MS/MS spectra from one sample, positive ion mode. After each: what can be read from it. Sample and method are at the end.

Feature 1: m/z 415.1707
244.0340   1000 "C11H9NaO5+•"; 415.1718   218 "C21H28NaO7+ precursor"; 245.0418   174 "C11H10NaO5+"; 193.1198   136 "C10H18NaO2+"; 185.0209   15; 135.1169   13; 194.1270   11
-> Ion C21H28NaO7+, likely [M+Na]+ of C21H28O7; structure open. Class: Coumarins and derivatives. Confidence 0.99. Retention time: 4.8 min.
Chance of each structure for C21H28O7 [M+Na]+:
CC(=CCOc1c(CCC(=O)O)c(O)cc2occc12)CCC(O)C(C)(C)O 0.14
COc1cc2ccc(=O)oc2c(OC)c1OCC=C(C)CCC(O)C(C)(C)O (in silico) 0.12
Altissimacoumarin C, COc1cc2ccc(=O)oc2c(OC)c1OCC(O)C(C)(O)CCC=C(C)C 0.05
other 0.69

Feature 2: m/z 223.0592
205.0493   1000 "C11H9O4+ (H2O lost)"; 163.0388   586 "C9H7O3+ (C2H4O2 lost)"; 55.0182   304 "C3H3O+"; 177.0545   251 "C10H9O3+ (CH2O2 lost)"; 139.9239   39; 149.0598   37; 151.0389   28; 223.0601   16 "C11H11O5+ precursor"; 157.9345   13; 149.0119   11
-> Ion C11H11O5+, likely [M+H]+ of C11H10O5; structure open. Confidence 0.92. Retention time: 4.8 min.

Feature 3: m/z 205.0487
163.0388   1000 "C9H7O3+ (C2H2O lost)"; 55.0182   492 "C3H3O+"; 205.0493   468 "C11H9O4+ precursor"; 177.0544   328 "C10H9O3+ (CO lost)"; 163.0184   182; 149.0597   139 "C9H9O2+ (C2O2 lost)"; 181.0285   72; 145.0075   62; 151.0388   55 "C8H7O3+ (C3H2O lost)"; 121.9578   52; 113.9635   30; 121.0648   26; 164.0213   24; 135.0437   14
-> Composition C11H9O4+; not identified further. Confidence 0.99. Retention time: 4.8 min.

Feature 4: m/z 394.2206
136.0756   1000 "C8H10NO+"; 330.2059   430 "C20H28NO3+ (CH2O2 + H2O lost)"; 182.0811   263 "C9H12NO3+"; 165.0547   184 "C9H9O3+"; 217.0490   72; 153.1272   37 "C10H17O+"; 149.1328   35; 348.2168   35 "C20H30NO4+ (CH2O2 lost)"; 231.1583   34; 312.1933   31; 135.1164   30 "C10H15+"; 235.0600   26; 119.0493   19 "C8H7O+"; 167.1431   18
-> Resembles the [M+H]+ spectrum of 3-hydroxydecanoyl tyrosine (CCCCCCCC(O)CC(=O)NC(Cc1ccc(O)cc1)C(=O)O, m/z 352.2118); the precursor differs by +C2H2O. Formula C21H31NO6, [M+H]+. The scaffold is a hypothesis. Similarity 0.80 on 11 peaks. Retention time: 4.8 min.

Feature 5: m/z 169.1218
109.1012   1000 "C8H13+ (C2H4O2 lost)"; 81.0699   676 "C6H9+ (C4H8O2 lost)"; 128.9508   631; 141.1274   593 "C9H17O+ (CO lost)"; 123.1168   565 "C9H15+ (CH2O2 lost)"; 133.1010   462 "C10H13+ (2 H2O lost)"; 151.1118   461 "C10H15O+ (H2O lost)"; 59.0494   438 "C3H7O+"; 93.0698   354 "C7H9+ (C3H8O2 lost)"; 146.9615   314; 107.0856   310 "C8H11+ (C2H6O2 lost)"; 71.0492   219 "C4H7O+ (C6H10O lost)"; 111.0806   162 "C7H11O+ (C3H6O lost)"; 109.0647   144 "C7H9O+ (C3H8O lost)"
-> Composition C10H17O2+; not identified further. Confidence 1.00. Retention time: 4.8 min.

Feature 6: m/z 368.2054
151.1118   1000 "C10H15O+"; 109.1011   276 "C8H13+"; 123.1169   263 "C9H15+"; 169.1222   248 "C10H17O2+"; 133.1011   198 "C10H13+"; 327.0767   120; 93.0699   119 "C7H9+"; 107.0856   111 "C8H11+"; 59.0495   60 "C3H7O+"; 165.0548   28; 81.0699   26; 111.0804   26; 95.0491   16; 183.0661   16
-> Ion C19H30NO6+, likely [M+NH4]+ of C19H26O6; structure open. Confidence 0.96. Retention time: 4.8 min.

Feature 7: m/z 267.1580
137.0597   1000 "C8H9O2+"; 181.0127   439; 225.1120   433 "C12H17O4+ (C3H6 lost)"; 184.9512   363; 267.1562   276 "C15H23O4+ precursor"; 249.1486   275 "C15H21O3+ (H2O lost)"; 203.0690   271; 107.0854   236 "C8H11+"; 183.0111   231; 249.1115   231; 81.0698   122 "C6H9+"; 121.1011   107 "C9H13+"; 95.0855   87 "C7H11+"; 111.0439   86 "C6H7O2+"
-> Composition C15H23O4+; not identified further. Confidence 0.99. Retention time: 4.9 min.

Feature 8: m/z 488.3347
428.3156   1000 "C27H42NO3+ (C2H4O2 lost)"; 271.2055   462 "C19H27O+"; 381.2786   396 "C26H37O2+"; 410.3043   290 "C27H40NO2+ (C2H6O3 lost)"; 488.3401   157 "C29H46NO5+ precursor"; 70.0654   110 "C4H8N+"; 133.0651   108 "C9H9O+"; 470.3264   100 "C29H44NO4+ (H2O lost)"; 165.0911   38; 428.2577   37; 121.0646   25; 161.0960   24; 101.8729   23; 279.8446   22
-> Composition C29H46NO5+; not identified further. Confidence 1.00. Retention time: 4.9 min.

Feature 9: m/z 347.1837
273.1845   1000 "C18H25O2+ (C2H2O3 lost)"; 301.1796   765 "C19H25O3+ (CH2O2 lost)"; 229.1949   502 "C17H25+"; 291.1380   338; 329.1489   297; 245.1896   233 "C17H25O+"; 311.1412   208; 255.1736   195 "C18H23O+ (C2H4O4 lost)"; 227.1792   194 "C17H23+"; 95.0852   146 "C7H11+"; 109.1010   112 "C8H13+"; 147.1165   109 "C11H15+"; 81.0700   100 "C6H9+"; 105.0698   93 "C8H9+"
-> Composition C20H27O5+; not identified further. Confidence 0.99. Retention time: 5.0 min.

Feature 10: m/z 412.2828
337.2521   1000 "C24H33O+ (C2H5NO2 lost)"; 319.2416   799 "C24H31+ (C2H7NO3 lost)"; 76.0393   597 "C2H6NO2+"; 209.1324   539 "C16H17+"; 412.2836   519 "C26H38NO3+ precursor"; 227.1431   438 "C16H19O+"; 158.0811   427 "C7H12NO3+"; 213.1636   368 "C16H21+"; 227.1788   268 "C17H23+"; 199.1480   252 "C15H19+"; 225.1633   191 "C17H21+"; 159.1167   190 "C12H15+"; 211.1479   179 "C16H19+"; 295.2411   172 "C22H31+"
-> Composition C26H38NO3+; not identified further. Class: Steroids and steroid derivatives. Confidence 0.99. Retention time: 5.0 min.

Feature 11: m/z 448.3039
337.2520   1000 "C24H33O+"; 319.2416   731 "C24H31+"; 412.2843   613 "C26H38NO3+ (2 H2O lost)"; 209.1323   424 "C16H17+"; 76.0393   376 "C2H6NO2+"; 158.0812   375 "C7H12NO3+ (*C(C)CCC(=O)NCC(=O)O)"; 227.1432   320 "C16H19O+"; 213.1636   310 "C16H21+"; 227.1785   214 "C17H23+"; 199.1480   196 "C15H19+"; 159.1169   116 "C12H15+"; 211.1479   114 "C16H19+"; 225.1634   107 "C17H21+"; 241.1946   105 "C18H25+"
-> Neutral formula C26H43NO6 ([M+H-H2O]+); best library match glycocholic acid, SMILES CC(CCC(=O)NCC(=O)O)C1CCC2C3C(O)CC4CC(O)CCC4(C)C3CC(O)C12C. Regioisomers cannot be ruled out by MS2. Retention time: 5.0 min.

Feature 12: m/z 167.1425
167.1429   1000 "C11H19O+ precursor"; 149.1324   949 "C11H17+ (H2O lost)"; 83.0854   323 "C6H11+ (C5H8O lost)"; 69.0699   287 "C5H9+ (C6H10O lost)"; 93.0698   231 "C7H9+ (C4H10O lost)"; 107.0854   225 "C8H11+ (C3H8O lost)"; 95.0854   188 "C7H11+ (C4H8O lost)"; 121.1010   182 "C9H13+ (C2H6O lost)"; 81.0698   175 "C6H9+ (C5H10O lost)"; 109.1011   166 "C8H13+ (C3H6O lost)"; 111.0803   142 "C7H11O+ (C4H8 lost)"; 97.0647   98 "C6H9O+ (C5H10 lost)"; 55.0545   92 "C4H7+"; 123.1167   84 "C9H15+ (C2H4O lost)"
-> Composition C11H19O+; not identified further. Confidence 1.00. Retention time: 5.0 min.

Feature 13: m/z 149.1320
149.1324   1000 "C11H17+ precursor"; 93.0698   463 "C7H9+ (C4H8 lost)"; 107.0854   384 "C8H11+ (C3H6 lost)"; 121.1011   261 "C9H13+ (C2H4 lost)"; 81.0699   162 "C6H9+ (C5H8 lost)"; 79.0542   88 "C6H7+ (C5H10 lost)"; 69.0699   61 "C5H9+ (C6H8 lost)"; 67.0544   38 "C5H7+ (C6H10 lost)"; 55.0546   26 "C4H7+ (C7H10 lost)"; 95.0854   25 "C7H11+ (C4H6 lost)"; 93.0202   20; 84.0149   19; 91.0540   19 "C7H7+ (C4H10 lost)"; 57.0337   14
-> Composition C11H17+; not identified further. Possibly formed in the source. Confidence 1.00. Retention time: 5.1 min.

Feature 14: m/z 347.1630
291.1381   1000 "C20H19O2+ (C3H4O lost)"; 329.1533   997 "C23H21O2+ (H2O lost)"; 311.1431   797 "C23H19O+ (2 H2O lost)"; 299.1434   257 "C22H19O+ (CH4O2 lost)"; 293.1327   162 "C23H17+ (3 H2O lost)"; 273.1281   138 "C20H17O+ (C3H6O2 lost)"; 290.1497   88; 272.1407   63; 317.1519   46; 263.1427   23; 179.0341   18; 213.0695   17; 314.1540   15; 225.1689   15
-> Precursor ion composition C23H23O3+; no structure assigned. Retention time: 5.1 min.

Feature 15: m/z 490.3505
430.3311   1000 "C27H44NO3+ (C2H4O2 lost)"; 273.2209   321 "C19H29O+"; 383.2939   301 "C26H39O2+"; 412.3203   230 "C27H42NO2+ (C2H6O3 lost)"; 490.3527   223 "C29H48NO5+ precursor"; 255.2108   123 "C19H27+"; 472.3417   104 "C29H46NO4+ (H2O lost)"; 70.0652   68 "C4H8N+"; 161.0964   42 "C11H13O+"; 165.0909   40; 121.0649   38; 401.3045   36; 178.1229   15; 161.1328   13
-> Composition C29H48NO5+; not identified further. Confidence 0.99. Retention time: 5.1 min.

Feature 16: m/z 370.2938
58.0654   1000 "C3H8N+"; 370.2956   697 "C21H40NO4+ precursor"; 140.1434   286 "C9H18N+"; 123.1169   227 "C9H15+"; 81.0699   95 "C6H9+"; 168.9299   43; 318.1560   42; 84.0814   37; 119.9595   35
-> Composition C21H40NO4+; not identified further. Class: Fatty Acyls. Confidence 1.00. Retention time: 5.1 min.

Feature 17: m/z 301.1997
139.0751   1000 "C8H11O2+"; 201.1633   875 "C15H21+"; 95.0856   717 "C7H11+"; 219.1737   650 "C15H23O+ (CH6O4 lost)"; 81.0701   583 "C6H9+"; 237.1857   581 "C15H25O2+ (CH2O2 + H2O lost)"; 113.0713   557; 109.1012   554 "C8H13+"; 265.1792   527 "C16H25O3+ (2 H2O lost)"; 163.1482   527 "C12H19+"; 153.0909   501 "C9H13O2+"; 187.0166   416; 121.1013   409 "C9H13+"; 123.1165   306 "C9H15+"
-> Ion C16H29O5+, likely [M+H]+ of C16H28O5; structure open. Confidence 0.94. Retention time: 5.2 min.
Chance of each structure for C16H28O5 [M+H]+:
O=C(O)CCCCCCCC(=O)CCCCCCC(=O)O (in silico) 0.11
other 0.89

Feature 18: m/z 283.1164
219.1011   1000 "C13H15O3+ (CH2O2 + H2O lost)"; 237.1122   700 "C13H17O4+ (CH2O2 lost)"; 191.1062   688 "C12H15O2+ (C2H4O4 lost)"; 205.0860   584 "C12H13O3+ (C2H6O3 lost)"; 223.0963   576 "C12H15O4+ (C2H4O2 lost)"; 247.0968   519 "C14H15O4+ (2 H2O lost)"; 95.0855   469 "C7H11+"; 201.1632   422; 265.1061   318 "C14H17O5+ (H2O lost)"; 165.0544   318 "C9H9O3+"; 109.1011   316 "C8H13+"; 201.0909   262 "C13H13O2+ (CH6O4 lost)"; 247.1687   260; 81.0699   243 "C6H9+"
-> Ion C14H19O6+, likely [M+H]+ of C14H18O6; structure open. Confidence 0.89. Retention time: 5.2 min.

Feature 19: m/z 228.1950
95.0855   1000 "C7H11+"; 175.1482   782 "C13H19+ (2 H2O + NH3 lost)"; 109.1012   771 "C8H13+"; 113.9637   720; 164.9844   649; 83.0855   571 "C6H11+"; 81.0699   492 "C6H9+"; 209.0599   452; 187.0166   413; 97.1011   407 "C7H13+"; 188.0007   320; 163.9402   290; 174.9927   264; 69.0700   254 "C5H9+"
-> Precursor ion composition C13H26NO2+; no structure assigned. Retention time: 5.3 min.

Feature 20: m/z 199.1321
111.0440   1000 "C6H7O2+ (C5H12O lost)"; 125.0025   587; 158.0028   485; 181.1222   455 "C11H17O2+ (H2O lost)"; 163.1117   344 "C11H15O+ (2 H2O lost)"; 128.9507   315; 106.9919   312; 135.1167   252 "C10H15+ (CH2O2 + H2O lost)"; 145.1011   207 "C11H13+ (3 H2O lost)"; 125.0597   184 "C7H9O2+ (C4H10O lost)"; 176.0134   173; 146.9612   144; 115.9640   136; 107.0854   134 "C8H11+ (C3H8O3 lost)"
-> Ion C11H19O3+, likely [M+H]+ of C11H18O3; structure open. Confidence 0.92. Retention time: 5.4 min.

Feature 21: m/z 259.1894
109.1012   1000 "C8H13+"; 95.0855   956 "C7H11+"; 187.1482   912 "C14H19+ (H8O4 lost)"; 177.0070   846; 81.0699   686 "C6H9+"; 149.0123   665; 107.0855   561 "C8H11+"; 163.1481   417 "C12H19+ (C2H8O4 lost)"; 223.1692   405 "C14H23O2+ (2 H2O lost)"; 177.1638   280 "C13H21+ (CH6O4 lost)"; 131.0014   270; 205.1585   259 "C14H21O+ (3 H2O lost)"; 127.0753   256 "C7H11O2+"; 184.9884   233
-> Ion C14H27O4+, likely [M+H]+ of C14H26O4; structure open. Confidence 0.99. Retention time: 5.7 min.

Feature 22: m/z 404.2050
105.0699   1000 "C8H9+"; 121.0645   359 "C8H9O+"; 187.0167   201; 171.1378   181 "C10H19O2+"; 69.0337   79 "C4H5O+"; 373.0923   64; 129.0544   56 "C6H9O3+"; 147.0655   51 "C6H11O4+"; 228.0439   43; 85.0282   42 "C4H5O2+"; 111.0442   42 "C6H7O2+"; 205.0260   42; 199.8101   37; 281.0290   33
-> Ion C22H30NO6+, likely [M+NH4]+ of C22H26O6; structure open. Confidence 0.93. Retention time: 5.8 min.
Chance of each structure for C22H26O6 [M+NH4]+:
Cc1ccc(C2OC3COC(c4ccc(C)cc4)OC3C(C(O)CO)O2)cc1 0.47
Cc1ccc(C2OCC(C(O)C(O)C3COC(c4ccc(C)cc4)O3)O2)cc1 0.09
Cc1ccccc1C1OC2COC(c3ccccc3C)OC2C(C(O)CO)O1 0.04
Cc1ccc(C2OCC(C3OC(c4ccc(C)cc4)OC3C(O)CO)O2)cc1 0.03
other 0.37

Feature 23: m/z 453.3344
201.1635   1000 "C15H21+"; 189.1636   680 "C14H21+"; 219.1741   575 "C15H23O+"; 187.1481   549 "C14H19+"; 95.0855   421 "C7H11+"; 107.0855   368 "C8H11+"; 159.1167   363 "C12H15+"; 121.1011   362 "C9H13+"; 175.1481   357 "C13H19+"; 119.0855   349 "C9H11+"; 407.3305   323 "C29H43O+ (CH2O2 lost)"; 205.1586   308 "C14H21O+"; 161.1324   306 "C12H17+"; 133.1010   299 "C10H13+"
-> Composition C30H45O3+; not identified further. Confidence 1.00. Retention time: 5.9 min.

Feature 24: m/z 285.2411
57.0702   1000 "C4H9+"; 95.0854   968 "C7H11+"; 71.0855   800 "C5H11+"; 285.2437   657 "C17H33O3+ precursor"; 109.1011   585 "C8H13+"; 83.0855   528 "C6H11+"; 81.0699   513 "C6H9+"; 69.0699   504 "C5H9+"; 97.1011   476 "C7H13+"; 221.0426   443; 85.1011   421 "C6H13+"; 149.0123   400; 57.0338   350 "C3H5O+"; 67.0545   318 "C5H7+"
-> Composition C17H33O3+; not identified further. Confidence 1.00. Retention time: 6.1 min.

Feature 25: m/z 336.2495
336.2508   1000 "C18H35NNaO3+ precursor"; 194.1151   515 "C9H17NNaO2+"; 208.1308   205 "C10H19NNaO2+"; 223.0050   31; 179.0155   23; 138.8981   19; 249.0816   18
-> Composition C18H35NNaO3+; not identified further. Confidence 0.90. Retention time: 6.1 min.
Chance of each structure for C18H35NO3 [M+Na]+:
9-(nonanoylamino)nonanoic Acid, CCCCCCCCC(=O)NCCCCCCCCC(=O)O 0.09
N-palmitoylglycine, CCCCCCCCCCCCCCCC(=O)NCC(=O)O 0.04
GABA-C14:0, CCCCCCCCCCCCCC(=O)NCCCC(=O)O 0.03
other 0.84

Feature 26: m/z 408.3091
309.2574   1000 "C23H33+ (CH9NO4 lost)"; 355.2628   673 "C24H35O2+ (2 H2O + NH3 lost)"; 337.2526   274 "C24H33O+ (H9NO3 lost)"; 373.2747   219 "C24H37O3+ (H2O + NH3 lost)"; 145.1007   103 "C11H13+"; 84.0810   64; 177.1644   63 "C13H21+"; 335.7664   61; 121.1013   57 "C9H13+"; 216.8525   54; 70.0498   52
-> Composition C24H42NO4+; not identified further. Confidence 1.00. Retention time: 6.2 min.

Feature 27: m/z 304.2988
304.2988   1000 "C21H38N+ precursor"; 91.0542   291 "C7H7+"; 212.2371   255 "C14H30N+ (C7H8 lost)"; 58.0654   84 "C3H8N+"; 113.0597   70; 109.1008   10; 179.0150   10; 95.0854   10; 81.0698   9; 232.9431   9; 69.0699   7; 59.9171   7; 64.9232   5
-> Composition C21H38N+; not identified further. Confidence 1.00. Retention time: 6.3 min.

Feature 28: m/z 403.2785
145.0607   1000 "C5H9N2O3+"; 106.0498   396 "C3H8NO3+"; 223.2064   261 "C15H27O+"; 252.2316   139 "C16H30NO+"; 171.1378   129 "C10H19O2+"; 116.0343   54 "C4H6NO3+"; 60.0446   53 "C2H6NO+"; 367.2581   44 "C20H35N2O4+ (2 H2O lost)"; 97.1008   33; 163.0715   31; 298.2371   28; 364.6636   24; 191.9341   23; 171.8246   23
-> Ion C20H39N2O6+, likely [M+H]+ of C20H38N2O6; structure open. Confidence 0.96. Retention time: 6.4 min.
Chance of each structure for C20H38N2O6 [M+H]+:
CC(C)CCCCCCCCCC(O)CC(=O)NCC(=O)NC(CO)C(=O)O (in silico) 0.12
CCCCCCCCCCCCC(O)CC(=O)NCC(=O)NC(CO)C(=O)O (in silico) 0.06
other 0.82

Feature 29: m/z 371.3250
70.0652   1000 "C4H8N+"; 115.0866   223 "C5H11N2O+"; 116.0705   189 "C5H10NO2+"; 133.0972   85 "C5H13N2O2+"; 129.0546   54 "C6H9O3+"; 234.0397   50; 371.3268   47 "C21H43N2O3+ precursor"; 111.0443   28; 137.0686   25; 147.0650   17; 354.3002   17; 308.2944   17; 71.0857   17; 101.0598   16
-> Composition C21H43N2O3+; not identified further. Class: Carboxylic acids and derivatives. Confidence 1.00. Retention time: 6.5 min.

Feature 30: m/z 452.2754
311.2576   1000 "C19H35O3+"; 104.1069   410 "C5H14NO+"; 62.0603   201 "C2H8NO+"; 322.3105   174; 86.0964   160 "C5H12N+"; 184.0731   125 "C5H15NO4P+"; 181.0260   113 "C5H10O5P+"; 280.2648   102; 58.0655   71 "C3H8N+"; 83.0854   58 "C6H11+"; 124.9997   57 "C2H6O4P+"; 240.0990   56 "C8H19NO5P+"; 219.2108   55 "C16H27+"; 135.1171   31
-> Composition C21H43NO7P+; not identified further. Confidence 1.00. Retention time: 6.5 min.

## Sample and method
Organism or sample type: Pan troglodytes
Acquired on: Q Exactive
Run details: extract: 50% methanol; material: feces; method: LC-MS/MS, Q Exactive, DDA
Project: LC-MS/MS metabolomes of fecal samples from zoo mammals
Tags: Feces
